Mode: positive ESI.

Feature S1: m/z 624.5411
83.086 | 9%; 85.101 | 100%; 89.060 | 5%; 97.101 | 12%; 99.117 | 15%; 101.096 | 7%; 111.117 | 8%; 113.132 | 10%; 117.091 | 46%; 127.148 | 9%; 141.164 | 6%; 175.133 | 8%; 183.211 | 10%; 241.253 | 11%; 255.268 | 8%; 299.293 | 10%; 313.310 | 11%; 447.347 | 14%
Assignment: Ion C34H74NO8+, likely [M+NH4]+ of C34H70O8; structure open. Likely class: Organooxygen compounds. tR 6.6 min.
Ranked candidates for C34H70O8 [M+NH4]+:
- 0.21 CCCCCCCCCCCCCOCC(C)OCC(C)OCC(C)OCC(C)OCC(C)OCC(C)OCC(C)O (in silico)
- 0.79 none of these
Peak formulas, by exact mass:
- 313.310: C20H41O2+
- 299.293: C19H39O2+
- 255.268: C17H35O+
- 241.253: C16H33O+
- 183.211: C13H27+
- 175.133: C9H19O3+
- 141.164: C10H21+
- 127.148: C9H19+
- 117.091: C6H13O2+
- 113.132: C8H17+
- 111.117: C8H15+
- 101.096: C6H13O+
- 99.117: C7H15+
- 97.101: C7H13+
- 85.101: C6H13+
- 83.086: C6H11+

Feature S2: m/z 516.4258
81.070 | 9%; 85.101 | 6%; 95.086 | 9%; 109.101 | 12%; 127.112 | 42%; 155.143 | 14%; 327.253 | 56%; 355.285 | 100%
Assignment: Ion C29H58NO6+, likely [M+NH4]+ of C29H54O6; structure open. Likely class: Glycerolipids. tR 6.6 min.
Peak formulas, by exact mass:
- 355.285: C21H39O4+
- 327.253: C19H35O4+
- 155.143: C10H19O+
- 127.112: C8H15O+
- 109.101: C8H13+
- 95.086: C7H11+
- 85.101: C6H13+
- 81.070: C6H9+

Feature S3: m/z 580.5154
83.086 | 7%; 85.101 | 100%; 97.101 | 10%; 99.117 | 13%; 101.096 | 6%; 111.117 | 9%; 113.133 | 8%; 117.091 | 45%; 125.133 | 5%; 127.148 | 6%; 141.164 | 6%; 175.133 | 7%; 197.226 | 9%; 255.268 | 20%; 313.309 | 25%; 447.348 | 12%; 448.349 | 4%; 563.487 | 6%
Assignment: Ion C32H70NO7+, likely [M+NH4]+ of C32H66O7; structure open. tR 6.6 min.
Ranked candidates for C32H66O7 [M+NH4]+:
- 0.19 CCCCCCCCCCCCCCOCC(C)OCC(C)OCC(C)OCC(C)OCC(C)OCC(C)O (in silico)
- 0.81 none of these
Peak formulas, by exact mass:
- 563.487: C32H67O7+ (loss of NH3)
- 313.309: C20H41O2+
- 255.268: C17H35O+
- 197.226: C14H29+
- 175.133: C9H19O3+
- 141.164: C10H21+
- 127.148: C9H19+
- 125.133: C9H17+
- 117.091: C6H13O2+
- 113.133: C8H17+
- 111.117: C8H15+
- 101.096: C6H13O+
- 99.117: C7H15+
- 97.101: C7H13+
- 85.101: C6H13+
- 83.086: C6H11+

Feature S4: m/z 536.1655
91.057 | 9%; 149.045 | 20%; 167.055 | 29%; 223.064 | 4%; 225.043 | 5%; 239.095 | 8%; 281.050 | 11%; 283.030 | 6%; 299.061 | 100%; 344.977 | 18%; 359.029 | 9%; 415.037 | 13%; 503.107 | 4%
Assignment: No annotation. tR 6.9 min.

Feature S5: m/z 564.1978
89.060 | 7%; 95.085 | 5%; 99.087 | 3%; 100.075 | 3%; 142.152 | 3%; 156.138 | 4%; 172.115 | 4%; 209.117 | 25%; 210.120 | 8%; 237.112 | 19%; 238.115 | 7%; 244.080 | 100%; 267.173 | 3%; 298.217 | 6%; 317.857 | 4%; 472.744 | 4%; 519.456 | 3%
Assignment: No confident match or formula. tR 6.9 min.

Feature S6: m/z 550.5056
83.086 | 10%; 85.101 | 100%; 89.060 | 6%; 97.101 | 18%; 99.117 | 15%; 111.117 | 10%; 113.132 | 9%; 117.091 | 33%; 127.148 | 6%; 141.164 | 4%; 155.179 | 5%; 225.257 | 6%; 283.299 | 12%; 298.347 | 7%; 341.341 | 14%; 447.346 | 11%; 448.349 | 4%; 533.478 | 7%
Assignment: Ion C31H68NO6+, likely [M+NH4]+ of C31H64O6; structure open. Likely class: Organooxygen compounds. tR 6.9 min.
Ranked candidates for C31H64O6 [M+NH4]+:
- 0.19 CCCCCCCCCCCCCCCCOCC(C)OCC(C)OCC(C)OCC(C)OCC(C)O (in silico)
- 0.81 none of these
Peak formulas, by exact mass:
- 533.478: C31H65O6+ (loss of NH3)
- 298.347: C20H44N+
- 283.299: C19H39O+
- 225.257: C16H33+
- 155.179: C11H23+
- 141.164: C10H21+
- 127.148: C9H19+
- 117.091: C6H13O2+
- 113.132: C8H17+
- 111.117: C8H15+
- 99.117: C7H15+
- 97.101: C7H13+
- 85.101: C6H13+
- 83.086: C6H11+

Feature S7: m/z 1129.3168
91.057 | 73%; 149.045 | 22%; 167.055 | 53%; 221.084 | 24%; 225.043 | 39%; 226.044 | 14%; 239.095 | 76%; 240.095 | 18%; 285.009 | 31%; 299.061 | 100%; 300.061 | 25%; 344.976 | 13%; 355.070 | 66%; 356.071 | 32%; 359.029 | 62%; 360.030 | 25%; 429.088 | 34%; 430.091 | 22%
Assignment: Not annotated. tR 6.9 min.

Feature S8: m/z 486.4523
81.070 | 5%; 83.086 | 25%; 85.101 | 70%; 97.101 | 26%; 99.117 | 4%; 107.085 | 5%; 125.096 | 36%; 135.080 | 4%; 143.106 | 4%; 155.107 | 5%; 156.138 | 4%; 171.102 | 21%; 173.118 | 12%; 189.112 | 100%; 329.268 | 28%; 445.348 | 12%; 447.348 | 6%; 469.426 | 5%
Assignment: Ion C29H60NO4+, likely [M+NH4]+ of C29H56O4; structure open. Likely class: Fatty Acyls. tR 7.0 min.
Ranked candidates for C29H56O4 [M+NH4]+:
- 0.18 bis(8-methylnonyl) nonanedioate, CC(C)CCCCCCCOC(=O)CCCCCCCC(=O)OCCCCCCCC(C)C
- 0.08 bis(3,7-dimethyloctyl) nonanedioate, CC(C)CCCC(C)CCOC(=O)CCCCCCCC(=O)OCCC(C)CCCC(C)C
- 0.04 didecyl nonanedioate, CCCCCCCCCCOC(=O)CCCCCCCC(=O)OCCCCCCCCCC
- 0.70 none of these
Peak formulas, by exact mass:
- 469.426: C29H57O4+ (loss of NH3)
- 329.268: C19H37O4+
- 189.112: C9H17O4+
- 173.118: C9H17O3+
- 171.102: C9H15O3+
- 156.138: C9H18NO+
- 155.107: C9H15O2+
- 143.106: C8H15O2+
- 125.096: C8H13O+
- 107.085: C8H11+
- 99.117: C7H15+
- 97.101: C7H13+
- 85.101: C6H13+
- 83.086: C6H11+
- 81.070: C6H9+

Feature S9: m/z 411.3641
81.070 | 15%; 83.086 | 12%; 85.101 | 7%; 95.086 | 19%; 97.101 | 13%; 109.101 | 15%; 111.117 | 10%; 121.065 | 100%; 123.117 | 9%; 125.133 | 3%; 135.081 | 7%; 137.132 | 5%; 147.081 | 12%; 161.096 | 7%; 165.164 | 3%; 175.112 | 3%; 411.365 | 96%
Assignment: Ion formula C29H47O+; adduct and structure open. tR 7.1 min.
Ranked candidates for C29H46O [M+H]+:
- 0.40 stigmast-1,4-dien-3-one, CCC(CCC(C)C1CCC2C3CCC4=CC(=O)C=CC4(C)C3CCC12C)C(C)C
- 0.04 5DFB5B8A-B23B-476A-A16D-E3081D5A7195, CCC(CCC(C)C1CCC2C3CCC4=CC=CC(=O)C4(C)C3CCC12C)C(C)C
- 0.56 none of these
Peak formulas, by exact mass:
- 411.365: C29H47O+ precursor
- 161.096: C11H13O+
- 147.081: C10H11O+
- 137.132: C10H17+
- 135.081: C9H11O+
- 123.117: C9H15+
- 121.065: C8H9O+
- 111.117: C8H15+
- 109.101: C8H13+
- 97.101: C7H13+
- 95.086: C7H11+
- 85.101: C6H13+
- 83.086: C6H11+
- 81.070: C6H9+

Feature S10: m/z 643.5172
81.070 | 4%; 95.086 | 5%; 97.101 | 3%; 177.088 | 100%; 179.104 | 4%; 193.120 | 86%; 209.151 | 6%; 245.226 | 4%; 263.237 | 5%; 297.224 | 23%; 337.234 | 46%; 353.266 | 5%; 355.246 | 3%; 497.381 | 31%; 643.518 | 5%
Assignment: Unknown. tR 7.1 min.

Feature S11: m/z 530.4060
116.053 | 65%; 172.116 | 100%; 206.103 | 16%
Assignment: Ion formula probably C30H60NO2S2+. tR 7.1 min.
Peak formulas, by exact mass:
- 206.103: C9H20NS2+
- 172.116: C9H18NS+
- 116.053: C5H10NS+

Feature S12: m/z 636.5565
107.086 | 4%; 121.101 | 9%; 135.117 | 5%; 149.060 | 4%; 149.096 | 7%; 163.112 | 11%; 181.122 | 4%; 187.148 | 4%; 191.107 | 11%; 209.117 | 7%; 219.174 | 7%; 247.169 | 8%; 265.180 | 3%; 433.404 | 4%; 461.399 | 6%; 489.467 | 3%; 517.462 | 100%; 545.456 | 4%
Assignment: Ion C39H74NO5+, likely [M+NH4]+ of C39H70O5; structure open. tR 7.2 min.
Peak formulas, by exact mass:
- 517.462: C34H61O3+
- 461.399: C30H53O3+
- 433.404: C29H53O2+
- 247.169: C16H23O2+
- 219.174: C15H23O+
- 209.117: C12H17O3+
- 191.107: C12H15O2+
- 163.112: C11H15O+
- 149.096: C10H13O+
- 135.117: C10H15+
- 121.101: C9H13+

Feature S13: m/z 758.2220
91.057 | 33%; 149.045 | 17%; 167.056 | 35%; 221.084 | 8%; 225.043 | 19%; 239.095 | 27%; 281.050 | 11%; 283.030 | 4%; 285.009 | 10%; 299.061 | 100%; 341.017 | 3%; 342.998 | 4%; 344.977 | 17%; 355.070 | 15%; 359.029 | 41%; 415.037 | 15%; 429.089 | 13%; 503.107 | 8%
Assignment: Not annotated. tR 7.2 min.

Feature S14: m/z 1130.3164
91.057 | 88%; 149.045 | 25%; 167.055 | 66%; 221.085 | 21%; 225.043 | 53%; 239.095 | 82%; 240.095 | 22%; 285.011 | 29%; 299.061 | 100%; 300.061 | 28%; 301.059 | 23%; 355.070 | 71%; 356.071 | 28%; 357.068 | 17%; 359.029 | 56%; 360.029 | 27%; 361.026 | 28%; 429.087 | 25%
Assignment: Unknown. tR 7.3 min.

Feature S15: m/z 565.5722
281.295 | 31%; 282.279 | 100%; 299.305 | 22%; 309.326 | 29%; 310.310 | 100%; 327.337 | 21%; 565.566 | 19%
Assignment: Unknown. tR 7.3 min.

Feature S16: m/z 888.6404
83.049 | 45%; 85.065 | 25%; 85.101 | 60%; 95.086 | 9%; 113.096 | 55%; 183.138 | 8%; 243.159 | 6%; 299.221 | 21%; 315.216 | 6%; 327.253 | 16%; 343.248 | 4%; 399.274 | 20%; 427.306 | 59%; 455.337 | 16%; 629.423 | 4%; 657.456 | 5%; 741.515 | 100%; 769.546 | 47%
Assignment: Ion C48H90NO13+, likely [M+NH4]+ of C48H86O13; structure open. Likely class: Carboxylic acids and derivatives. tR 7.4 min.
Peak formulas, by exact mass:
- 769.546: C43H77O11+
- 741.515: C41H73O11+
- 657.456: C36H65O10+
- 629.423: C34H61O10+
- 455.337: C26H47O6+
- 427.306: C24H43O6+
- 399.274: C22H39O6+
- 343.248: C19H35O5+
- 327.253: C19H35O4+
- 315.216: C17H31O5+
- 299.221: C17H31O4+
- 243.159: C13H23O4+
- 183.138: C11H19O2+
- 113.096: C7H13O+
- 95.086: C7H11+
- 85.101: C6H13+
- 85.065: C5H9O+
- 83.049: C5H7O+

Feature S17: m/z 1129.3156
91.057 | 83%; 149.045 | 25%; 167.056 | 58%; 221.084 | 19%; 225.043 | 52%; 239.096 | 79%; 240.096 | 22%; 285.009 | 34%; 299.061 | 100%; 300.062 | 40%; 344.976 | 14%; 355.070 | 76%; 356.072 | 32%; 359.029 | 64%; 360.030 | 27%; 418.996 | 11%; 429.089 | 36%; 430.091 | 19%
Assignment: Unknown. tR 7.4 min.

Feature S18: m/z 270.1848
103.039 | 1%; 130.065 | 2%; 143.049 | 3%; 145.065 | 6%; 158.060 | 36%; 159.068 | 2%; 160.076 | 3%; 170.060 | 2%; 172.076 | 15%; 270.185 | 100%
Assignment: Ion C18H24NO+, likely [M+H]+ of C18H23NO; structure open. tR 7.5 min.
Peak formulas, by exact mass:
- 270.185: C18H24NO+ precursor
- 172.076: C11H10NO+ (loss of C7H14)
- 170.060: C11H8NO+
- 160.076: C10H10NO+
- 158.060: C10H8NO+
- 145.065: C10H9O+
- 143.049: C10H7O+
- 130.065: C9H8N+

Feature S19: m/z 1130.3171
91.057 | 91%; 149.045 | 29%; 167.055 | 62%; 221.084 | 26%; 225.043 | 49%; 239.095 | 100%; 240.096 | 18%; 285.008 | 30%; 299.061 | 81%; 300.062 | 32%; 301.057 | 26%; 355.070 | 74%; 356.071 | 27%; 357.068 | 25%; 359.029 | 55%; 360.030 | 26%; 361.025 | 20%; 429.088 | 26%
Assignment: Unassigned. tR 7.6 min.

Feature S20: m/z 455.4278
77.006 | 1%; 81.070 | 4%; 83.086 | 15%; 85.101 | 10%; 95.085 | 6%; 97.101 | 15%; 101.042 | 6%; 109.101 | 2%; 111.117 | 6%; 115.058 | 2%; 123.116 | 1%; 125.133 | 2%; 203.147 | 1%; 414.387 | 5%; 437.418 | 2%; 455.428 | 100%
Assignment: Ion C29H59OS+; neutral C29H58OS, RDBE 1; structure open. tR 7.6 min.
Peak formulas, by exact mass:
- 455.428: C29H59OS+ precursor
- 437.418: C29H57S+ (loss of H2O)
- 203.147: C11H23OS+
- 125.133: C9H17+
- 123.116: C9H15+
- 115.058: C6H11S+
- 111.117: C8H15+
- 109.101: C8H13+
- 101.042: C5H9S+
- 97.101: C7H13+
- 95.085: C7H11+
- 85.101: C6H13+
- 83.086: C6H11+
- 81.070: C6H9+
- 77.006: C2H5OS+

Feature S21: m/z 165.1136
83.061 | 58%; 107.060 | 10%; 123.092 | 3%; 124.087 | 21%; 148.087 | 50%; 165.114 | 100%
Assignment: Ion formula C8H13N4+; adduct and structure open. tR 7.7 min.
Peak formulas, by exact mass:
- 165.114: C8H13N4+ precursor
- 148.087: C8H10N3+ (loss of NH3)
- 124.087: C6H10N3+ (loss of C2H3N)
- 123.092: C7H11N2+ (loss of CH2N2)
- 107.060: C6H7N2+ (loss of C2H6N2)
- 83.061: C4H7N2+ (loss of C4H6N2)

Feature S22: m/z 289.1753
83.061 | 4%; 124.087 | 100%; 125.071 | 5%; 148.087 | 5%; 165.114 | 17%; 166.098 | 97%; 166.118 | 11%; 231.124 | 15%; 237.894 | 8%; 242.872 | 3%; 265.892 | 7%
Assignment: Ion C14H21N6O+, likely [M+H]+ of C14H20N6O; structure open. tR 7.7 min.
Peak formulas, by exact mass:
- 231.124: C12H15N4O+ (loss of C2H6N2)
- 166.098: C8H12N3O+
- 165.114: C8H13N4+
- 148.087: C8H10N3+
- 125.071: C6H9N2O+
- 124.087: C6H10N3+
- 83.061: C4H7N2+

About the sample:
Sample origin: Amycolatopsis
Mass spectrometer: Q-Exactive
Study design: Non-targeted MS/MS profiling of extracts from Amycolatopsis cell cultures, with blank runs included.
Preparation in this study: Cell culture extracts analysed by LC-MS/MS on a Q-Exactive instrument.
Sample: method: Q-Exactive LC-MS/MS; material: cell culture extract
Data set: Amycolatopsis Extracts
Repository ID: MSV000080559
